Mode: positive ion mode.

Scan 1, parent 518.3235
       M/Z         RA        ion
  184.0736        100 C5H15NO4P+
  104.1069         45 C5H14NO+
  518.3246         20 C26H49NO7P+ precursor
  500.3140         10 C26H47NO6P+ (loss of H2O)
Interpretation: Level 3: LPC 18:3 | C26H48NO7P | [M+H]+. RT 6.3 min.

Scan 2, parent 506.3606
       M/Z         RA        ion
  506.3616        100 C26H53NO6P+ precursor
  447.2886         15 C23H44O6P+ (loss of C3H9N)
  163.0160          4 C5H8O4P+
  448.2923          3
  125.0002          2 C2H6O4P+
  181.0266          2 C5H10O5P+
  184.0739          1 C5H15NO4P+
Interpretation: C26H52NO6P, seen as [M+H]+: LPC O-18:2. (ether lysophosphatidylcholine). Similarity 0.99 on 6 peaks. RT 9.1 min.

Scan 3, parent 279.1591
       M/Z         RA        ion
  279.1583        100 C16H23O4+ precursor
  141.1276         90  C9H17O+
  261.2216         86
  149.0235         74  C8H5O3+
  121.1012         56   C9H13+
  123.1169         49   C9H15+
   95.0853         38   C7H11+
  109.1011         32   C8H13+
  243.2106         27
  153.1276         25 C10H17O+
  135.1170         25  C10H15+
  137.1328         21  C10H17+
  137.0963         19  C9H13O+
  123.0804         18  C8H11O+
  133.1012         17  C10H13+
  149.1330         16  C11H17+
  139.1117         16  C9H15O+
  233.2269         16
Interpretation: C16H23O4+; most likely C16H22O4 as [M+H]+. No structure assigned. Confidence 0.95. RT 6.0 min.

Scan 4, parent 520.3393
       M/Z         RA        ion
  184.0735        100 C5H15NO4P+
  104.1069         47 C5H14NO+
  520.3405         23 C26H51NO7P+ precursor
  502.3298         12 C26H49NO6P+ (loss of H2O)
Interpretation: Level 3: LPC 18:2 | C26H50NO7P | [M+H]+. RT 6.9 min.

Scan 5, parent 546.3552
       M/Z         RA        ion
  184.0736        100 C5H15NO4P+
  104.1070         45 C5H14NO+
  546.3568         23 C28H53NO7P+ precursor
  528.3460         11 C28H51NO6P+ (loss of H2O)
Interpretation: Level 3: LPC 20:3 | C28H52NO7P | [M+H]+. RT 7.2 min.

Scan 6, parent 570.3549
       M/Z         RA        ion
  184.0736        100 C5H15NO4P+
  104.1070         46 C5H14NO+
  570.3566         17 C30H53NO7P+ precursor
  552.3460         10 C30H51NO6P+ (loss of H2O)
Interpretation: Lipid: LPC 22:5 (C30H52NO7P, [M+H]+). RT 6.9 min.

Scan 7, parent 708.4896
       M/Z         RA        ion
  133.0862        100 C6H13O3+
  277.2168         94 C18H29O2+
  233.1905         60 C16H25O+
  177.1125         26 C8H17O4+
  165.0914         26 C10H13O2+
  121.0650         20   C8H9O+
  147.0808         17 C10H11O+
  259.2062         10 C18H27O+
  209.1177          9 C12H17O3+
  131.0706          9 C6H11O3+
  321.2432          7 C20H33O3+
  191.1071          7 C12H15O2+
  149.0964          7 C10H13O+
  175.0968          5 C8H15O4+
  278.2199          5
  167.1069          4 C10H15O2+
  211.1333          4 C12H19O3+
  275.2379          4 C19H31O+
Interpretation: C36H70NO12+; most likely C36H66O12 as [M+NH4]+. No structure assigned. Confidence 0.90. RT 5.6 min.
Candidates for C36H66O12 [M+NH4]+, with the chance of each: 44% Octoxynol-11, CC(C)(C)CC(C)(C)c1ccc(OCCOCCOCCOCCOCCOCCOCCOCCOCCOCCOCCO)cc1 | 20% CCCCCCCCc1ccc(OCCOCCOCCOCCOCCOCCOCCOCCOCCOCCOCCO)cc1 | 36% none of these

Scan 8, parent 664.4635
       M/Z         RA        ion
  133.0861        100 C6H13O3+
  277.2165         84 C18H29O2+
  233.1902         36 C16H25O+
  177.1122         32 C8H17O4+
  165.0912         23 C10H13O2+
  321.2429         14 C20H33O3+
  121.0648         14   C8H9O+
  647.4388         11 C34H63O11+ (loss of NH3)
  209.1174         11 C12H17O3+
  131.0704         11 C6H11O3+
  147.0806         11 C10H11O+
  259.2059          8 C18H27O+
  664.4627          8 C34H66NO11+ precursor
  191.1072          7 C12H15O2+
  175.0966          6 C8H15O4+
  221.1386          6 C10H21O5+
  535.3123          6 C26H47O11+
  303.2323          5 C20H31O2+
Interpretation: C34H66NO11+; most likely C34H62O11 as [M+NH4]+. No structure assigned. Class: Benzene and substituted derivatives. Confidence 0.97. RT 5.8 min.
Candidates for C34H62O11 [M+NH4]+, with the chance of each: 47% Oxtoxynol-10, CC(C)(C)CC(C)(C)c1ccc(OCCOCCOCCOCCOCCOCCOCCOCCOCCOCCO)cc1 | 9% CCCCCCCCc1ccc(OCCOCCOCCOCCOCCOCCOCCOCCOCCOCCO)cc1 | 3% CCCCCC(C)(C)c1ccc(OCCOCCOCCOCCOCCOCCOCCOCCOCCOCCO)cc1 | 41% none of these

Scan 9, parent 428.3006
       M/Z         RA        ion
  117.0547        100  C5H9O3+
  299.1493         22 C15H23O6+
  165.0912         18 C10H13O2+
  277.2166         14 C18H29O2+
  121.0648          8   C8H9O+
  233.1902          7 C16H25O+
  221.1175          7 C13H17O3+
  161.0812          5 C7H13O4+
Interpretation: Composition C23H42NO6+; not identified further. Class: Benzene and substituted derivatives. Confidence 1.00. RT 6.7 min.

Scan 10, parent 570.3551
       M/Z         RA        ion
  184.0737        100 C5H15NO4P+
  104.1070         47 C5H14NO+
  570.3573         16 C30H53NO7P+ precursor
  552.3461          9 C30H51NO6P+ (loss of H2O)
Interpretation: lysophosphatidylcholine; LPC 22:5; C30H52NO7P; [M+H]+. Double-bond position and branching are not determined. RT 7.3 min.

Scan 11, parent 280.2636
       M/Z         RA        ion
  280.2639        100 C18H34NO+ precursor
  263.2375         93 C18H31O+ (loss of NH3)
  245.2270         66 C18H29+ (loss of H2O + NH3)
  109.1013         15   C8H13+
   95.0854         15   C7H11+
  123.1170         11   C9H15+
  165.1642         10  C12H21+
  149.1328          9  C11H17+
  163.1485          9  C12H19+
  151.1485          8  C11H19+
  135.1171          8  C10H15+
  179.1798          8  C13H23+
  147.1172          8  C11H15+
  128.1073          8 C7H14NO+
  161.1328          8
  114.0915          8 C6H12NO+
  121.1014          7   C9H13+
  137.1329          7  C10H17+
Interpretation: Composition C18H34NO+; not identified further. Confidence 1.00. RT 8.3 min.

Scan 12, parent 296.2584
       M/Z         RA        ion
  279.2322        100 C18H31O2+ (loss of NH3)
  141.1277         67  C9H17O+
  261.2219         33 C18H29O+ (loss of H2O + NH3)
  121.1013         31   C9H13+
  153.1277         28 C10H17O+
  296.2589         24 C18H34NO2+ precursor
  123.1170         22   C9H15+
  251.2375         22 C17H31O+ (loss of CH3NO)
  183.1383         21 C11H19O2+
  135.1171         16  C10H15+
  233.2267         16 C17H29+ (loss of CH5NO2)
   95.0854         12   C7H11+
  243.2112         12 C18H27+ (loss of 2 H2O + NH3)
  109.1012         12   C8H13+
  123.0807         10  C8H11O+
  139.1121          9  C9H15O+
  169.1591          7 C11H21O+
  107.0856          6   C8H11+
Interpretation: Composition C18H34NO2+; not identified further. Confidence 1.00. RT 6.0 min.

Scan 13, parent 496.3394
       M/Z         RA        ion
  184.0737        100 C5H15NO4P+
  104.1070         47 C5H14NO+
  496.3410         28 C24H51NO7P+ precursor
  478.3304         12 C24H49NO6P+ (loss of H2O)
Interpretation: lysophosphatidylcholine; LPC 16:0; C24H50NO7P; [M+H]+. The spectrum gives chain length, not branching or attachment site. RT 7.5 min.

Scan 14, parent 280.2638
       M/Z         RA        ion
  280.2636        100 C18H34NO+ precursor
  263.2373         78 C18H31O+ (loss of NH3)
  245.2268         63 C18H29+ (loss of H2O + NH3)
  109.1012         16   C8H13+
   95.0853         16   C7H11+
  123.1170         11   C9H15+
  149.1327          9  C11H17+
  179.1798          9  C13H23+
  165.1640          9  C12H21+
  133.1013          9  C10H13+
  161.1326          8
  135.1170          8  C10H15+
  147.1171          8  C11H15+
  121.1012          8   C9H13+
  163.1484          8  C12H19+
   97.1010          8   C7H13+
  128.1072          7 C7H14NO+
  114.0914          7 C6H12NO+
Interpretation: Composition C18H34NO+; not identified further. Confidence 0.98. RT 6.0 min.

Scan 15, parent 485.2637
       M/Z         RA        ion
  485.2648        100 C23H43NaO7P+ precursor
  146.9820         22 C2H5NaO4P+
  339.2897         15 C21H39O3+
  441.2383          3 C21H39NaO6P+ (loss of C2H4O)
Interpretation: C23H43NaO7P+; most likely C23H43O7P as [M+Na]+. No structure assigned. Class: Glycerophospholipids. Confidence 0.95. RT 7.8 min.
Candidates for C23H43O7P [M+Na]+, with the chance of each: 17% CCCCCCCCC=CCCCCCCCC(=O)OCC(O)COP1(=O)OCCO1 (in silico) | 3% C=COP(=O)(O)OCC(O)COC(=O)CCCCCCCC=CCCCCCCCC (in silico) | 80% none of these

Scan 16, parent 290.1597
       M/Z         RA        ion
  169.0863        100 C9H13O3+
  227.1282         45 C12H19O4+ (loss of CH5NO2)
  273.1337         23 C13H21O6+ (loss of NH3)
  127.0755         22 C7H11O2+
  167.1070         18 C10H15O2+
  185.1175         17 C10H17O3+
  290.1590         15 C13H24NO6+ precursor
  255.1233         12 C13H19O5+ (loss of H2O + NH3)
  237.1126         10 C13H17O4+ (loss of 2 H2O + NH3)
  101.0596          9  C5H9O2+
  139.1121          8  C9H15O+
  111.0440          6  C6H7O2+
  113.0598          4  C6H9O2+
  157.1225          4 C9H17O2+
  209.1179          4 C12H17O3+ (loss of CH7NO3)
Interpretation: C13H24NO6+; most likely C13H20O6 as [M+NH4]+. No structure assigned. Confidence 0.91. RT 2.0 min.
Candidates for C13H20O6 [M+NH4]+, with the chance of each: 5% 6,8-dioxotridecanedioic acid, O=C(O)CCCCC(=O)CC(=O)CCCCC(=O)O | 3% CCC1CC(=O)OC(C)CC(=O)OC(C)CC(=O)O1 | 3% CC(C)(CC(=O)CC(=O)CC(C)(C)C(=O)O)C(=O)O (in silico) | 89% none of these

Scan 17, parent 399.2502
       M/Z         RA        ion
  199.0733        100 C6H16O5P+
  299.1623         29 C12H28O6P+ (piece *OP(=O)(OCCOCCCC)OCCOCCCC)
  143.0106         14 C2H8O5P+
  101.0960         10 C6H13O+ (piece *CCOCCCC)
   98.9842          5   H4O4P+
  243.0996          4 C8H20O6P+
Interpretation: Putatively Tri(butoxyethyl)phosphate (C18H39O7P, [M+H]+): CCCCOCCOP(=O)(OCCOCCCC)OCCOCCCC. (Organic acids and derivatives > Organic phosphoric acids and derivatives). RT 5.1 min.

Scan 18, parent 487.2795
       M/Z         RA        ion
  487.2798        100 C23H45NaO7P+ precursor
  146.9820         22 C2H5NaO4P+
  341.3056         16 C21H41O3+
  443.2536          3 C21H41NaO6P+ (loss of C2H4O)
Interpretation: C23H45NaO7P+; most likely C23H45O7P as [M+Na]+. No structure assigned. Class: Glycerophospholipids. Confidence 0.90. RT 9.2 min.
Candidates for C23H45O7P [M+Na]+, with the chance of each: 19% CCCCCCCCCCCCCCCCCC(=O)OCC(O)COP1(=O)OCCO1 (in silico) | 81% none of these

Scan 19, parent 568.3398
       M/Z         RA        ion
  184.0736        100 C5H15NO4P+
  104.1070         46 C5H14NO+
  568.3408         15 C30H51NO7P+ precursor
  550.3303          9 C30H49NO6P+ (loss of H2O)
Interpretation: Lipid: LPC 22:6 (C30H50NO7P, [M+H]+). RT 6.5 min.

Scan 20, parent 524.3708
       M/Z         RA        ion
  184.0735        100 C5H15NO4P+
  104.1069         46 C5H14NO+
  524.3713         27 C26H55NO7P+ precursor
  506.3609         12 C26H53NO6P+ (loss of H2O)
Interpretation: Lipid: LPC 18:0 (C26H54NO7P, [M+H]+). Branching and the place of the chain on the backbone are not determined. RT 9.2 min.

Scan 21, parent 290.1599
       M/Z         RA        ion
  169.0861        100 C9H13O3+
  227.1281         42 C12H19O4+ (loss of CH5NO2)
  273.1334         23 C13H21O6+ (loss of NH3)
  127.0754         21 C7H11O2+
  290.1581         18 C13H24NO6+ precursor
  185.1173         17 C10H17O3+
  167.1069         17 C10H15O2+
  255.1230         10 C13H19O5+ (loss of H2O + NH3)
  101.0596          9  C5H9O2+
  237.1122          9 C13H17O4+ (loss of 2 H2O + NH3)
  139.1119          8  C9H15O+
  111.0439          6  C6H7O2+
  209.1173          6 C12H17O3+ (loss of CH7NO3)
  113.0597          5  C6H9O2+
Interpretation: C13H24NO6+; most likely C13H20O6 as [M+NH4]+. No structure assigned. Confidence 0.91. RT 0.4 min.
Candidates for C13H20O6 [M+NH4]+, with the chance of each: 5% 6,8-dioxotridecanedioic acid, O=C(O)CCCCC(=O)CC(=O)CCCCC(=O)O | 3% CCC1CC(=O)OC(C)CC(=O)OC(C)CC(=O)O1 | 3% CC(C)(CC(=O)CC(=O)CC(C)(C)C(=O)O)C(=O)O (in silico) | 89% none of these

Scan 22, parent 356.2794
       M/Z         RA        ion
  227.1282        100 C12H19O4+
  165.0912         50 C10H13O2+
  121.0648         36   C8H9O+
  133.0862         16
  139.0754          7 C8H11O2+
  209.1174          5
Interpretation: Composition C20H38NO4+; not identified further. Class: Benzene and substituted derivatives. Confidence 1.00. RT 6.4 min.

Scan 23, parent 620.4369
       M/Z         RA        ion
  133.0862        100 C6H13O3+
  277.2167         96 C18H29O2+
  233.1904         58 C16H25O+
  165.0913         34 C10H13O2+
  121.0649         27   C8H9O+
  177.1125         26 C8H17O4+
  147.0807         17 C10H11O+
  209.1176         13 C12H17O3+
  321.2433          8 C20H33O3+
  259.2062          7 C18H27O+
  191.1070          7 C12H15O2+
  131.0706          6 C6H11O3+
  149.0963          6 C10H13O+
  278.2199          5
  491.2863          4 C24H43O10+
Interpretation: C32H62NO10+; most likely C32H58O10 as [M+NH4]+. No structure assigned. Class: Benzene and substituted derivatives. Confidence 1.00. RT 5.7 min.
Candidates for C32H58O10 [M+NH4]+, with the chance of each: 44% Igepal CA, CC(C)(C)CC(C)(C)c1ccc(OCCOCCOCCOCCOCCOCCOCCOCCOCCO)cc1 | 14% CCCCCCCCc1ccc(OCCOCCOCCOCCOCCOCCOCCOCCOCCO)cc1 | 42% none of these

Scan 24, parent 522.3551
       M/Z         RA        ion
  184.0736        100 C5H15NO4P+
  104.1070         48 C5H14NO+
  522.3566         24 C26H53NO7P+ precursor
  504.3459         11 C26H51NO6P+ (loss of H2O)
Interpretation: Fragments are those of a lysophosphatidylcholine. Mass fits LPC 18:1, C26H52NO7P, as [M+H]+. RT 8.0 min.

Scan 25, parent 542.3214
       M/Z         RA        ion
  483.2491        100 C23H41NaO7P+ (loss of C3H9N)
  104.1070         42 C5H14NO+
  542.3230         18 C26H50NNaO7P+ precursor
  146.9821          4 C2H5NaO4P+
Interpretation: C26H50NNaO7P+; most likely C26H50NO7P as [M+Na]+. No structure assigned. Class: Glycerophospholipids. Confidence 0.99. RT 6.8 min.

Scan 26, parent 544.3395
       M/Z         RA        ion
  184.0734        100 C5H15NO4P+
  104.1069         44 C5H14NO+
  544.3400         17 C28H51NO7P+ precursor
  526.3298          9 C28H49NO6P+ (loss of H2O)
Interpretation: lysophosphatidylcholine; LPC 20:4; C28H50NO7P; [M+H]+. RT 6.8 min.

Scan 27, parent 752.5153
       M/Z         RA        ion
  133.0863        100 C6H13O3+
  277.2168         82 C18H29O2+
  233.1905         38 C16H25O+
  177.1126         32 C8H17O4+
  165.0914         19 C10H13O2+
  147.0808         13 C10H11O+
  131.0706         12 C6H11O3+
  321.2431         12 C20H33O3+
  121.0650         11   C8H9O+
  175.0969         10 C8H15O4+
  259.2064          9 C18H27O+
  752.5172          8 C38H74NO13+ precursor
  209.1177          7 C12H17O3+
  191.1074          6 C12H15O2+
  221.1390          6 C10H21O5+
  735.4926          6 C38H71O13+ (loss of NH3)
  303.2323          5 C20H31O2+
  193.1223          5 C12H17O2+
Interpretation: C38H74NO13+; most likely C38H70O13 as [M+NH4]+. No structure assigned. Confidence 0.98. RT 5.7 min.
Candidates for C38H70O13 [M+NH4]+, with the chance of each: 48% CC(C)(C)CC(C)(C)c1ccc(OCCOCCOCCOCCOCCOCCOCCOCCOCCOCCOCCOCCO)cc1 | 12% CCCCCCCCc1ccc(OCCOCCOCCOCCOCCOCCOCCOCCOCCOCCOCCOCCO)cc1 | 40% none of these

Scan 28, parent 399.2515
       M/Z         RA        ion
  199.0733        100 C6H16O5P+
  299.1625         29 C12H28O6P+
  143.0106         15 C2H8O5P+
  101.0960         10  C6H13O+
   98.9841          5   H4O4P+
  267.1206          5
  123.0417          4
Interpretation: C18H39O7P, [M+H]+: Tri(butoxyethyl)phosphate or an isomer (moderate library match). CCCCOCCOP(=O)(OCCOCCCC)OCCOCCCC. (Organic acids and derivatives / Organic phosphoric acids and derivatives). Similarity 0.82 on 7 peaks. RT 4.2 min.

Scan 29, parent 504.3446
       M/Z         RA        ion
  504.3457        100 C26H51NO6P+ precursor
  445.2724         19 C23H42O6P+ (loss of C3H9N)
  163.0158          7 C5H8O4P+
  125.0001          4 C2H6O4P+
  181.0264          3 C5H10O5P+
  446.2764          3
  184.0738          2 C5H15NO4P+
  265.2531          1 C18H33O+
  309.2796          1 C20H37O2+
Interpretation: Composition C26H51NO6P+; not identified further. Class: Glycerophospholipids. Confidence 0.98. RT 7.8 min.

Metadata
Species: Homo sapiens
Acquired on: LTQ Velos ETD
Material: blood plasma
Clinical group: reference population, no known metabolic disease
Method: LC-MS/MS lipidomics positive mode
Title: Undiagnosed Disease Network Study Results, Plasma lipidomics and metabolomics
